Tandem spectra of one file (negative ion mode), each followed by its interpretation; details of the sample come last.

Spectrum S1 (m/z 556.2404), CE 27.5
58.0058 <3.1>
59.0138 <62.5> <C2H3O2->
71.0139 <54.8> <C3H3O2->
72.9934 <2.8>
73.0297 <6.1> <C3H5O2->
85.0297 <6.8> <C4H5O2->
87.0090 <5.6> <C3H3O3->
89.0246 <100.0> <C3H5O3->
101.0246 <42.5> <C4H5O3->
113.0249 <11.9> <C5H5O3->
119.0350 <5.8> <C4H7O4->
131.0352 <32.1> <C5H7O4->
149.0457 <92.2> <C5H9O5->
191.0565 <20.2> <C7H11O6->
199.0474 <2.3>
229.1297 <2.3>
506.3345 <2.4>
-> Ion formula probably C26H38NO12-.

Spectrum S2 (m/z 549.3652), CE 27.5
59.0139 <100.0> <C2H3O2->
61.9884 <4.7>
68.9528 <5.1>
71.0139 <11.8> <C3H3O2->
73.0295 <2.3>
83.0139 <2.5>
85.0296 <6.0> <C4H5O2->
89.0245 <2.6>
101.0244 <6.9> <C4H5O3->
113.0246 <7.8> <C5H5O3->
161.0457 <2.7>
183.1399 <1.9>
299.2605 <1.7>
345.3007 <8.1>
475.2932 <3.0>
489.3438 <28.0> <C26H49O8- (C2H4O2 lost)>
490.3452 <2.9>
507.3541 <11.0> <C26H51O9- (C2H2O lost)>
-> The ion is C28H53O10-.

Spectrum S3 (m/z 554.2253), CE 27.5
58.0060 <3.0>
59.0139 <62.5> <C2H3O2->
61.9884 <3.7>
71.0139 <56.3> <C3H3O2->
72.9932 <3.5>
73.0295 <6.3> <C3H5O2->
85.0297 <6.1> <C4H5O2->
87.0089 <3.9>
89.0246 <100.0> <C3H5O3->
101.0246 <44.5> <C4H5O3->
113.0247 <8.8> <C5H5O3->
119.0349 <6.0> <C4H7O4->
131.0352 <37.1> <C5H7O4->
149.0457 <89.9> <C5H9O5->
152.0721 <3.5>
191.0563 <17.4> <C7H11O6->
192.0667 <3.6>
357.1456 <3.4>
-> Ion formula probably C26H36NO12-.

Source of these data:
Organism listed for the study: Platycodon grandiflorus
MS platform: Q Exactive
Data set: Reference metabolome of Platycodon grandiflorus, several tissues, redundant spectra removed
